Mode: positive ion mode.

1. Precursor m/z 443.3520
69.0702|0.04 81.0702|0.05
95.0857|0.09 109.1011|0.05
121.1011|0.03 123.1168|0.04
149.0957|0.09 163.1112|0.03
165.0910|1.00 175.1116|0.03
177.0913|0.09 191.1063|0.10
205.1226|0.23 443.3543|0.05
Ion formula C29H47O3+; adduct and structure open. Likely class: Prenol lipids. Estimated probability 1.00. It comes off at 8.4 min.
Candidates, with the chance of each: 13'-carboxy-alpha-tocopherol, Cc1c(C)c2c(c(C)c1O)CCC(C)(CCCC(C)CCCC(C)CCCC(C)C(=O)O)O2 as [M+H-H2O]+ 0.09 | CC(C=O)=CCCC(C)CCCC(C)CCCC1(C)CCc2c(C)c(O)c(C)c(C)c2O1 as [M+H]+ (in silico) 0.03 | none of these 0.88
Annotated peaks: 81.0702: C6H9+ | 95.0857: C7H11+ | 109.1011: C8H13+ | 123.1168: C9H15+ | 149.0957: C10H13O+ | 165.0910: C10H13O2+ | 177.0913: C11H13O2+ | 191.1063: C12H15O2+ | 205.1226: C13H17O2+ | 443.3543: C29H47O3+ (precursor)

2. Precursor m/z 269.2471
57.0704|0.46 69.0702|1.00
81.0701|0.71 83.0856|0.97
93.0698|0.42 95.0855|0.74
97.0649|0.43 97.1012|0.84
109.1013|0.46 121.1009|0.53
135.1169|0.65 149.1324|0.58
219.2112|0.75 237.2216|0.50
Ion formula C17H33O2+; adduct and structure open. Likely class: Fatty Acyls. Estimated probability 1.00. It comes off at 7.4 min.
Candidates for C17H34O3 [M+H-H2O]+, with the chance of each: methyl 7-hydroxyhexadecanoate, CCCCCCCCCC(O)CCCCCC(=O)OC 0.07 | methyl 10-hydroxyhexadecanoate, CCCCCCC(O)CCCCCCCCC(=O)OC 0.07 | methyl 8-hydroxyhexadecanoate, CCCCCCCCC(O)CCCCCCC(=O)OC 0.06 | methyl 6-hydroxyhexadecanoate, CCCCCCCCCCC(O)CCCCC(=O)OC 0.05 | methyl 9-hydroxyhexadecanoate, CCCCCCCC(O)CCCCCCCC(=O)OC 0.03 | none of these 0.72
Annotated peaks: 57.0704: C4H9+ | 69.0702: C5H9+ | 81.0701: C6H9+ | 83.0856: C6H11+ | 93.0698: C7H9+ | 95.0855: C7H11+ | 97.0649: C6H9O+ | 97.1012: C7H13+ | 109.1013: C8H13+ | 121.1009: C9H13+ | 135.1169: C10H15+ | 219.2112: C16H27+ (loss of CH6O2) | 237.2216: C16H29O+ (loss of CH4O)

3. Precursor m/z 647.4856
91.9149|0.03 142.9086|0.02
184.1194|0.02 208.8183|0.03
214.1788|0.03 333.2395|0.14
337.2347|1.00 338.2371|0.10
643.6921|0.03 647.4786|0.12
Unknown. It comes off at 8.3 min.

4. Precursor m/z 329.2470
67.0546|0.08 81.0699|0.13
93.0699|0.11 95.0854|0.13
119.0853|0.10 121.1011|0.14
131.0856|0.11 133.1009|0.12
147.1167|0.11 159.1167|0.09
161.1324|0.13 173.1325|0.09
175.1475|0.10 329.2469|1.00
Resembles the [M+H-H2O]+ spectrum of FA 20:4;O (m/z 303.2319); the precursor differs by +C2H2. 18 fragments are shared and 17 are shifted. That gives C22H33O2+. Likely change: C2H2 more (two carbons and a double bond). The formula is firmer than the structure. It comes off at 7.7 min.
Annotated peaks: 67.0546: C5H7+ | 81.0699: C6H9+ | 93.0699: C7H9+ | 95.0854: C7H11+ | 119.0853: C9H11+ | 121.1011: C9H13+ | 131.0856: C10H11+ | 133.1009: C10H13+ | 147.1167: C11H15+ | 159.1167: C12H15+ | 161.1324: C12H17+ | 173.1325: C13H17+ | 175.1475: C13H19+ | 329.2469: C22H33O2+ (precursor)

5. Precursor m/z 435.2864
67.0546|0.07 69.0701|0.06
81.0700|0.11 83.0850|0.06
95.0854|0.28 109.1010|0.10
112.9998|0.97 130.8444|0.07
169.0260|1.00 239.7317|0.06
Ion C22H44O6P+, likely [M+H]+ of C22H43O6P; structure open. Estimated probability 0.97. It comes off at 7.7 min.
Candidates for C22H43O6P [M+H]+, with the chance of each: CCCCCCCCC=CCCCCCCC=COCC(O)COP(=O)(O)OC (in silico) 0.15 | none of these 0.85
Annotated peaks: 67.0546: C5H7+ | 69.0701: C5H9+ | 81.0700: C6H9+ | 83.0850: C6H11+ | 95.0854: C7H11+ | 109.1010: C8H13+ | 112.9998: CH6O4P+ | 169.0260: C4H10O5P+

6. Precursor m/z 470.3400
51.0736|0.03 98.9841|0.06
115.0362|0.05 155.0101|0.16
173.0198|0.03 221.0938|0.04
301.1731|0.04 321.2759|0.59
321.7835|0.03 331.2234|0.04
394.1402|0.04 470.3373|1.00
No confident match or formula. It comes off at 7.4 min.

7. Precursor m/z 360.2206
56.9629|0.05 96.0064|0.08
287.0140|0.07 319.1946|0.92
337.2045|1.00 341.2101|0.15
No annotation. It comes off at 7.9 min.

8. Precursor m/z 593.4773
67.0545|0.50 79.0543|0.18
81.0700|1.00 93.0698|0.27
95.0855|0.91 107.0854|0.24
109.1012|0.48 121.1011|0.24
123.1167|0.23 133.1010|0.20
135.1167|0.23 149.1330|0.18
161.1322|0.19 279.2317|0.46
Ion formula C36H65O6+; adduct and structure open. Estimated probability 0.99. It comes off at 7.6 min.
Annotated peaks: 67.0545: C5H7+ | 79.0543: C6H7+ | 81.0700: C6H9+ | 93.0698: C7H9+ | 95.0855: C7H11+ | 107.0854: C8H11+ | 109.1012: C8H13+ | 121.1011: C9H13+ | 123.1167: C9H15+ | 133.1010: C10H13+ | 135.1167: C10H15+ | 149.1330: C11H17+ | 161.1322: C12H17+ | 279.2317: C18H31O2+

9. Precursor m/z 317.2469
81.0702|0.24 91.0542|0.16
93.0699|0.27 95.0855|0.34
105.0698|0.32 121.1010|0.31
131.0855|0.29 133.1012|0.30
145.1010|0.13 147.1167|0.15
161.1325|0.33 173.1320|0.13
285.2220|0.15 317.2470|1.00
Ion formula C21H33O2+; adduct and structure open. Estimated probability 1.00. It comes off at 8.4 min.
Annotated peaks: 81.0702: C6H9+ | 91.0542: C7H7+ | 93.0699: C7H9+ | 95.0855: C7H11+ | 105.0698: C8H9+ | 121.1010: C9H13+ | 131.0855: C10H11+ | 133.1012: C10H13+ | 145.1010: C11H13+ | 147.1167: C11H15+ | 161.1325: C12H17+ | 173.1320: C13H17+ | 285.2220: C20H29O+ (loss of CH4O) | 317.2470: C21H33O2+ (precursor)

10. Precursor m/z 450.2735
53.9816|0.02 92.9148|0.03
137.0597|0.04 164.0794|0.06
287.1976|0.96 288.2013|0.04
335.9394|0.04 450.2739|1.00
Not annotated. It comes off at 8.1 min.

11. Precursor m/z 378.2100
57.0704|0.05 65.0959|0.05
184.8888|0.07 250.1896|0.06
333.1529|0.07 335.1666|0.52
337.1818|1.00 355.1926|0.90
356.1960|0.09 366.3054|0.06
No annotation. It comes off at 8.4 min.

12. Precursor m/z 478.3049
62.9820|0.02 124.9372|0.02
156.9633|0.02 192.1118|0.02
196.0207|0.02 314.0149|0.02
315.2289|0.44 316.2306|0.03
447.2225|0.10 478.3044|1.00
Unknown. It comes off at 7.9 min.

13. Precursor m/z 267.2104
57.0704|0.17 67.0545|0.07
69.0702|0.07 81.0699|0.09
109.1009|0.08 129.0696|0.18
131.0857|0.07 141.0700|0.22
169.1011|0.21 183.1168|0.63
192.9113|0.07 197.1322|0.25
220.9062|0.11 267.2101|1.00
Ion formula C20H27+; adduct and structure open. Estimated probability 0.97. It comes off at 7.4 min.
Candidates for C20H28O [M+H-H2O]+, with the chance of each: Dehydroabietal, CC(C)c1ccc2c(c1)CCC1C(C)(C=O)CCCC21C 0.22 | none of these 0.78
Annotated peaks: 57.0704: C4H9+ | 67.0545: C5H7+ | 69.0702: C5H9+ | 81.0699: C6H9+ | 109.1009: C8H13+ | 129.0696: C10H9+ | 131.0857: C10H11+ | 141.0700: C11H9+ | 169.1011: C13H13+ (loss of C7H14) | 183.1168: C14H15+ (loss of C6H12) | 197.1322: C15H17+ (loss of C5H10) | 267.2101: C20H27+ (precursor)

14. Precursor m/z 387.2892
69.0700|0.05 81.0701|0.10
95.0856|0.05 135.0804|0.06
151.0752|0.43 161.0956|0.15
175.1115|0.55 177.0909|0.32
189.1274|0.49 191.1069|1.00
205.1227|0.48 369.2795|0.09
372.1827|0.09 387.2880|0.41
Tentative composition C25H39O3+. Estimated probability 0.89. It comes off at 7.4 min.
Annotated peaks: 69.0700: C5H9+ | 81.0701: C6H9+ | 95.0856: C7H11+ | 135.0804: C9H11O+ | 151.0752: C9H11O2+ | 161.0956: C11H13O+ | 175.1115: C12H15O+ | 177.0909: C11H13O2+ | 189.1274: C13H17O+ | 191.1069: C12H15O2+ | 205.1227: C13H17O2+ | 369.2795: C25H37O2+ (loss of H2O) | 387.2880: C25H39O3+ (precursor)

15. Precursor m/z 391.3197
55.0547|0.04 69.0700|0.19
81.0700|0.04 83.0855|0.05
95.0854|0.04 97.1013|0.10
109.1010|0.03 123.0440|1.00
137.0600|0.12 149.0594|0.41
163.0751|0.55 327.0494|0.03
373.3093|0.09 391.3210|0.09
Ion formula C25H43O3+; adduct and structure open. Likely class: Fatty Acyls. Estimated probability 1.00. It comes off at 7.4 min.
Candidates for C25H42O3 [M+H]+, with the chance of each: 1-(3,5-dihydroxyphenyl)nonadecan-2-one, CCCCCCCCCCCCCCCCCC(=O)Cc1cc(O)cc(O)c1 0.10 | OCCCCCCCCCCC=CCCCCCCCc1cc(O)cc(O)c1 (in silico) 0.03 | none of these 0.87
Annotated peaks: 69.0700: C5H9+ | 81.0700: C6H9+ | 83.0855: C6H11+ | 97.1013: C7H13+ | 123.0440: C7H7O2+ | 137.0600: C8H9O2+ | 149.0594: C9H9O2+ | 163.0751: C10H11O2+ | 373.3093: C25H41O2+ (loss of H2O) | 391.3210: C25H43O3+ (precursor)

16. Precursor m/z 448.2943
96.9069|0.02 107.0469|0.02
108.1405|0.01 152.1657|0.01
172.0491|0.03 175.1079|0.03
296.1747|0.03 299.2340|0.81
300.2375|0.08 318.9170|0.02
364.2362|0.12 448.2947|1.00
No annotation. It comes off at 7.7 min.

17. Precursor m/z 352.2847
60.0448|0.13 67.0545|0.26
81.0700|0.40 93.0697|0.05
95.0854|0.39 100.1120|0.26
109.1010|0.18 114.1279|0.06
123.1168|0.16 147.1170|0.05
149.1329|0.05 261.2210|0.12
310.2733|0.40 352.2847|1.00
Ion formula C21H38NO3+; adduct and structure open. Likely class: Fatty Acyls. Estimated probability 0.99. It comes off at 7.9 min.
Annotated peaks: 60.0448: C2H6NO+ | 67.0545: C5H7+ | 81.0700: C6H9+ | 93.0697: C7H9+ | 95.0854: C7H11+ | 100.1120: C6H14N+ | 109.1010: C8H13+ | 114.1279: C7H16N+ | 123.1168: C9H15+ | 147.1170: C11H15+ | 149.1329: C11H17+ | 261.2210: C18H29O+ (loss of C3H9NO2) | 310.2733: C19H36NO2+ (loss of C2H2O) | 352.2847: C21H38NO3+ (precursor)

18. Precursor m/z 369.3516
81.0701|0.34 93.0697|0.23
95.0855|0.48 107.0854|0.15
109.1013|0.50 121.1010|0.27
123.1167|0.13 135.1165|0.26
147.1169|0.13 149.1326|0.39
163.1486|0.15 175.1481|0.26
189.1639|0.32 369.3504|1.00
Ion formula C27H45+; adduct and structure open. Likely class: Steroids and steroid derivatives. Estimated probability 1.00. It comes off at 8.2 min.
Annotated peaks: 81.0701: C6H9+ | 93.0697: C7H9+ | 95.0855: C7H11+ | 107.0854: C8H11+ | 109.1013: C8H13+ | 121.1010: C9H13+ | 123.1167: C9H15+ | 135.1165: C10H15+ | 147.1169: C11H15+ | 149.1326: C11H17+ | 163.1486: C12H19+ | 175.1481: C13H19+ | 189.1639: C14H21+ | 369.3504: C27H45+ (precursor)

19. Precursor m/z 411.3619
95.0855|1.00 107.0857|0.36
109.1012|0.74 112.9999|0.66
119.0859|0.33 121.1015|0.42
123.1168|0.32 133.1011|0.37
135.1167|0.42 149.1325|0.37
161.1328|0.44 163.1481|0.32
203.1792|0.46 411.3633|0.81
Ion formula C29H47O+; adduct and structure open. Likely class: Prenol lipids. Estimated probability 1.00. It comes off at 7.9 min.
Annotated peaks: 95.0855: C7H11+ | 107.0857: C8H11+ | 109.1012: C8H13+ | 119.0859: C9H11+ | 121.1015: C9H13+ | 123.1168: C9H15+ | 133.1011: C10H13+ | 135.1167: C10H15+ | 149.1325: C11H17+ | 161.1328: C12H17+ | 163.1481: C12H19+ | 203.1792: C15H23+ | 411.3633: C29H47O+ (precursor)

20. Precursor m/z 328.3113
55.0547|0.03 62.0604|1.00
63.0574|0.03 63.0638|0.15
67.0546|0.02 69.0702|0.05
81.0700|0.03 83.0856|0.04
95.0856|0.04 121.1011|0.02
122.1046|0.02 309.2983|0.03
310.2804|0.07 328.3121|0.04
Unknown. It comes off at 7.5 min.

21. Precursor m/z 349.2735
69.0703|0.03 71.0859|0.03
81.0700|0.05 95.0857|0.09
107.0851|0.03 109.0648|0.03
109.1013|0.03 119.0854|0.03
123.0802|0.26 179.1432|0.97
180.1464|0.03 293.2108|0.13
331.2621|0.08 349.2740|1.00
Ion formula C22H37O3+; adduct and structure open. Estimated probability 0.99. It comes off at 7.9 min.
Annotated peaks: 81.0700: C6H9+ | 95.0857: C7H11+ | 123.0802: C8H11O+ | 179.1432: C12H19O+ | 293.2108: C18H29O3+ (loss of C4H8) | 331.2621: C22H35O2+ (loss of H2O) | 349.2740: C22H37O3+ (precursor)

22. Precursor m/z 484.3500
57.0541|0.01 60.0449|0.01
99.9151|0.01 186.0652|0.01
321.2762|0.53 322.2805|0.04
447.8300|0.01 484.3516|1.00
Unknown. It comes off at 7.8 min.

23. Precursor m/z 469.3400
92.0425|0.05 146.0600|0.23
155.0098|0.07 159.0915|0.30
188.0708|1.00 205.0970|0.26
Ion formula C29H45N2O3+; adduct and structure open. Likely class: Carboxylic acids and derivatives. Estimated probability 1.00. It comes off at 8.0 min.
Annotated peaks: 146.0600: C9H8NO+ | 159.0915: C10H11N2+ | 188.0708: C11H10NO2+ | 205.0970: C11H13N2O2+

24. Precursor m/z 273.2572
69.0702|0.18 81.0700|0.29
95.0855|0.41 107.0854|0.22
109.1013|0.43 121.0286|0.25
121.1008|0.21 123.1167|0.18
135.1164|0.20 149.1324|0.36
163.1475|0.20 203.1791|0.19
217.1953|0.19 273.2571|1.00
Ion formula C20H33+; adduct and structure open. Estimated probability 1.00. It comes off at 8.0 min.
Annotated peaks: 69.0702: C5H9+ | 81.0700: C6H9+ | 95.0855: C7H11+ | 107.0854: C8H11+ | 109.1013: C8H13+ | 121.1008: C9H13+ | 123.1167: C9H15+ | 135.1164: C10H15+ | 149.1324: C11H17+ | 163.1475: C12H19+ | 203.1791: C15H23+ (loss of C5H10) | 217.1953: C16H25+ (loss of C4H8) | 273.2571: C20H33+ (precursor)

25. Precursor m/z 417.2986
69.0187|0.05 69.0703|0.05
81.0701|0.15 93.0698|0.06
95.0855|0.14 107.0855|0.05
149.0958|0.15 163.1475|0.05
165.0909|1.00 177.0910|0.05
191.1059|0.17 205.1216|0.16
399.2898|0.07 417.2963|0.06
Ion formula C26H41O4+; adduct and structure open. Likely class: Prenol lipids. Estimated probability 1.00. It comes off at 7.7 min.
Annotated peaks: 69.0703: C5H9+ | 81.0701: C6H9+ | 93.0698: C7H9+ | 95.0855: C7H11+ | 107.0855: C8H11+ | 149.0958: C10H13O+ | 163.1475: C12H19+ | 165.0909: C10H13O2+ | 177.0910: C11H13O2+ | 191.1059: C12H15O2+ | 205.1216: C13H17O2+ | 399.2898: C26H39O3+ (loss of H2O) | 417.2963: C26H41O4+ (precursor)

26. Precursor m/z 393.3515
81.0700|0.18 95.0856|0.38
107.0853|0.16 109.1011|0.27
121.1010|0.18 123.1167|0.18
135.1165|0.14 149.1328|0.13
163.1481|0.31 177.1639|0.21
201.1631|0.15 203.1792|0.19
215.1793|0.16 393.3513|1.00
Ion formula C29H45+; adduct and structure open. Estimated probability 1.00. It comes off at 8.0 min.
Annotated peaks: 81.0700: C6H9+ | 95.0856: C7H11+ | 107.0853: C8H11+ | 109.1011: C8H13+ | 121.1010: C9H13+ | 123.1167: C9H15+ | 135.1165: C10H15+ | 149.1328: C11H17+ | 163.1481: C12H19+ | 177.1639: C13H21+ | 201.1631: C15H21+ | 203.1792: C15H23+ | 215.1793: C16H23+ | 393.3513: C29H45+ (precursor)

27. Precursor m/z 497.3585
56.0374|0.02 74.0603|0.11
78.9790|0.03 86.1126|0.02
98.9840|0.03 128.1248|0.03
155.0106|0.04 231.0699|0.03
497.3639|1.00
No annotation. It comes off at 7.8 min.

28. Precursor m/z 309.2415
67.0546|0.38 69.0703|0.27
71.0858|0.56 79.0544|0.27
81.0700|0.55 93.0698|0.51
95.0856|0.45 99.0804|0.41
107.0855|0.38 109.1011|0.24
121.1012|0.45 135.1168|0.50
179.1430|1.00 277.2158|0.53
Ion formula C19H33O3+; adduct and structure open. Likely class: Fatty Acyls. Estimated probability 1.00. It comes off at 7.5 min.
Annotated peaks: 67.0546: C5H7+ | 69.0703: C5H9+ | 71.0858: C5H11+ | 79.0544: C6H7+ | 81.0700: C6H9+ | 93.0698: C7H9+ | 95.0856: C7H11+ | 99.0804: C6H11O+ | 107.0855: C8H11+ | 109.1011: C8H13+ | 121.1012: C9H13+ | 135.1168: C10H15+ | 179.1430: C12H19O+ | 277.2158: C18H29O2+ (loss of CH4O)

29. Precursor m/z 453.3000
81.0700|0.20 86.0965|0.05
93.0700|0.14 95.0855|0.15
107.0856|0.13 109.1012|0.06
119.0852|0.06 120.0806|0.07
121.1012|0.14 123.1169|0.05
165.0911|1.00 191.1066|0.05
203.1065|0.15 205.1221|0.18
Ion formula C29H41O4+; adduct and structure open. Likely class: Prenol lipids. Estimated probability 0.99. It comes off at 7.8 min.
Annotated peaks: 81.0700: C6H9+ | 93.0700: C7H9+ | 95.0855: C7H11+ | 107.0856: C8H11+ | 109.1012: C8H13+ | 119.0852: C9H11+ | 121.1012: C9H13+ | 123.1169: C9H15+ | 165.0911: C10H13O2+ | 191.1066: C12H15O2+ | 203.1065: C13H15O2+ | 205.1221: C13H17O2+

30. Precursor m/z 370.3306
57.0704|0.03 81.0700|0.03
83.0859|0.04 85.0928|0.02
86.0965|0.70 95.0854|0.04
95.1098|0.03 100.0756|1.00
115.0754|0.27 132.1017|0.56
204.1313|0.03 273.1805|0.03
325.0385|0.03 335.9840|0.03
Ion C22H44NO3+, likely [M+H]+ of C22H43NO3; structure open. Likely class: Carboxylic acids and derivatives. Estimated probability 0.99. It comes off at 8.2 min.
Candidates for C22H43NO3 [M+H]+, with the chance of each: Leu-C16:0, CCCCCCCCCCCCCCCC(=O)NC(CC(C)C)C(=O)O 0.15 | none of these 0.85
Annotated peaks: 86.0965: C5H12N+ | 95.0854: C7H11+ | 100.0756: C5H10NO+ | 115.0754: C6H11O2+ | 132.1017: C6H14NO2+

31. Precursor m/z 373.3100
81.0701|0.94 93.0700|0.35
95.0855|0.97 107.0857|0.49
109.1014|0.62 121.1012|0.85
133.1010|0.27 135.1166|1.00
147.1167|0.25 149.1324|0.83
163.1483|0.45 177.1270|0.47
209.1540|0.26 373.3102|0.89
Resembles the [M+H-H2O]+ spectrum of Lithocholic acid (CC(CCC(=O)O)C1CCC2C3CCC4CC(O)CCC4(C)C3CCC12C, m/z 359.2945); the precursor differs by +CH2. (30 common, 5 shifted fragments) Ion formula C25H41O2+. Probably one more CH2 (methylated form or homolog); the site is not known. It comes off at 8.0 min.
Annotated peaks: 81.0701: C6H9+ | 93.0700: C7H9+ | 95.0855: C7H11+ | 107.0857: C8H11+ | 109.1014: C8H13+ | 121.1012: C9H13+ | 133.1010: C10H13+ | 135.1166: C10H15+ | 147.1167: C11H15+ | 149.1324: C11H17+ | 163.1483: C12H19+ | 177.1270: C12H17O+ | 209.1540: C13H21O2+ | 373.3102: C25H41O2+ (precursor)

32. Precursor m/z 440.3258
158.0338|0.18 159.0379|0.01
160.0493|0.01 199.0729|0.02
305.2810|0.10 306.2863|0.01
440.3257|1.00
No annotation. It comes off at 8.2 min.

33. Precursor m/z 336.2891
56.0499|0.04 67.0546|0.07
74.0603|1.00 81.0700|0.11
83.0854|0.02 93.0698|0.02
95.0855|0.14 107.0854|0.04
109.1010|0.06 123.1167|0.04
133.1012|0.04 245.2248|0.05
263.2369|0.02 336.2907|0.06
Ion C21H38NO2+, likely [M+H]+ of C21H37NO2; structure open. Estimated probability 0.81. It comes off at 7.5 min.
Candidates for C21H37NO2 [M+H]+, with the chance of each: CCCCCC=CCC=CCCCCCCCC(=O)NC1CC1O (in silico) 0.09 | CCCCCC=CCC=CCCCCCCCC(=O)NCC(C)=O (in silico) 0.06 | none of these 0.85
Annotated peaks: 67.0546: C5H7+ | 74.0603: C3H8NO+ | 81.0700: C6H9+ | 95.0855: C7H11+ | 109.1010: C8H13+ | 336.2907: C21H38NO2+ (precursor)

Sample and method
Source: Homo sapiens
Instrument: Q Exactive
Preparation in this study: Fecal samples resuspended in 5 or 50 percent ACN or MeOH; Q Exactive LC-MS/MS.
Extract: 50% methanol
Material: feces
Data set: Fecal characterization test dataset
